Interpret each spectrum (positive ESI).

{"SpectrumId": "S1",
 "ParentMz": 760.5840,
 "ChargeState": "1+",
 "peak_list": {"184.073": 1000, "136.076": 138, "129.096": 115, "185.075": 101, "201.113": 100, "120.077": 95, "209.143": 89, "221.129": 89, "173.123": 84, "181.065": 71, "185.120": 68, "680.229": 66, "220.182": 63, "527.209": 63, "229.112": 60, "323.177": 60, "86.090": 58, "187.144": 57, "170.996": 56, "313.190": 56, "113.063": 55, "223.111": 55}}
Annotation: [M+H]+ of PC 34:1, C42H82NO8P (rule-based lipid annotation). RT 811 s.
Annotated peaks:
323.177 C18H28O3P+
223.111 C16H15O+
221.129 C10H22O3P+
184.073 C5H15NO4P+
181.065 C13H9O+
136.076 C8H10NO+

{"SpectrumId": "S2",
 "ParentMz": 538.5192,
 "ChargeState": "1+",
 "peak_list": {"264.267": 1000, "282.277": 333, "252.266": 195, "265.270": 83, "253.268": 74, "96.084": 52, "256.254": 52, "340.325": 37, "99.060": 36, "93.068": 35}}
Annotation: Cer 18:1;O2/16:0, C34H67NO3, [M+H]+; ceramide by its class-specific fragments. RT 714 s.

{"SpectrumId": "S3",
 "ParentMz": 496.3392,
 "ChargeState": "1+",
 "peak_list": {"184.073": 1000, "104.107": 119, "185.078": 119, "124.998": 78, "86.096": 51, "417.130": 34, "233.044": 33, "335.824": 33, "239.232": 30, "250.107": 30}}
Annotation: Fragments are those of a lysophosphatidylcholine. Mass fits LPC 16:0, C24H50NO7P, as [M+H]+. RT 803 s.
Annotated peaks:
184.073 C5H15NO4P+
104.107 C5H14NO+
86.096 C5H12N+

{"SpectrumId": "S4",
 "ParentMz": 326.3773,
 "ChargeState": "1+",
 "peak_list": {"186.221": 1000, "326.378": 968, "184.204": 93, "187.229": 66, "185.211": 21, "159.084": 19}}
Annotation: [M]+ of C22H48N: Didecyl-dimethylammonium, CCCCCCCCCC[N+](C)(C)CCCCCCCCCC, or an isomer much like it. Class: Organonitrogen compounds. RT 793 s.
Candidates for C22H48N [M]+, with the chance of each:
Didecyl-dimethylammonium, CCCCCCCCCC[N+](C)(C)CCCCCCCCCC: 96%
other: 4%
Annotated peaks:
326.378 C22H48N+ (precursor)
186.221 C12H28N+

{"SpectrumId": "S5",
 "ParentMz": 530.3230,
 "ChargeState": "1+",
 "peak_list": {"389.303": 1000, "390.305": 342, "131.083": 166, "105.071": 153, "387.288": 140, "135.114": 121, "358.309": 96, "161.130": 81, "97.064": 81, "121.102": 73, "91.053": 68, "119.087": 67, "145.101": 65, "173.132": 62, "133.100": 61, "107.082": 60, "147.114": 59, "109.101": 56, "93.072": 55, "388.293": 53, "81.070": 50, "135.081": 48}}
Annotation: [M+H]+ of LPE 22:4, C27H48NO7P (rule-based lipid annotation). RT 798 s.
Annotated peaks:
389.303 C25H41O3+
387.288 C25H39O3+
358.309 C24H40NO+
173.132 C13H17+
145.101 C11H13+
135.081 C9H11O+
133.100 C10H13+
121.102 C9H13+
109.101 C8H13+
105.071 C8H9+
97.064 C6H9O+
81.070 C6H9+

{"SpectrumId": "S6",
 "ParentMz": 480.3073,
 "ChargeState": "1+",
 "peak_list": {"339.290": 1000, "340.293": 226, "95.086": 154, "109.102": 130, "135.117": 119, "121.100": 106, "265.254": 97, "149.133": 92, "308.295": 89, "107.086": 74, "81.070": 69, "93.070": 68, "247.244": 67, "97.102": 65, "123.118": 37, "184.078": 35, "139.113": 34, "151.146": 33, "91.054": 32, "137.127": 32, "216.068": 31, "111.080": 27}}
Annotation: Lipid: LPE 18:1 (C23H46NO7P, [M+H]+). RT 799 s.
Annotated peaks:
339.290 C21H39O3+
308.295 C20H38NO+
149.133 C11H17+
135.117 C10H15+
109.102 C8H13+
107.086 C8H11+
97.102 C7H13+
95.086 C7H11+
93.070 C7H9+
81.070 C6H9+

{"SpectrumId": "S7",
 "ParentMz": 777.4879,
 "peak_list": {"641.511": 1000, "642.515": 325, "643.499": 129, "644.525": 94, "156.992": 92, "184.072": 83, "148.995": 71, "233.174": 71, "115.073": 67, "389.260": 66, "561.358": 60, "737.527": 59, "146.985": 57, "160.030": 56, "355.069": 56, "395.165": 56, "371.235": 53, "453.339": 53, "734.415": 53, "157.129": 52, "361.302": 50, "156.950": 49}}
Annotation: Unknown. RT 744 s.

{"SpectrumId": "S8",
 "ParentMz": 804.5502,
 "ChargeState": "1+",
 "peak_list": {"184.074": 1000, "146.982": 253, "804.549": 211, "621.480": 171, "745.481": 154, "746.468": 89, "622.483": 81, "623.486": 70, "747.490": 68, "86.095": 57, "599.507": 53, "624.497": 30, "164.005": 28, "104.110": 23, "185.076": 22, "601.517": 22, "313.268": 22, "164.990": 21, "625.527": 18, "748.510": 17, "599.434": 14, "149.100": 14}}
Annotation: Lipid PC 38:7 (C46H78NO8P, [M+H]+); chains and positions are not fixed. RT 792 s.
Annotated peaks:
804.549 C46H79NO8P+ (precursor)
745.481 C43H70O8P+
184.074 C5H15NO4P+

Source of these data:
Organism or sample type: Mus musculus
Instrument: maXis
Sample: material: colon; extract: methanol-water (7:3); background: antibiotic treated (ampicillin, vancomycin, neomycin, metronidazole); treatment: gavage of Taurocholic acid; health: healthy; method: C18 reverse phase, ESI positive, maXis Impact HD
Title: Antibiotic Mice All Tissue
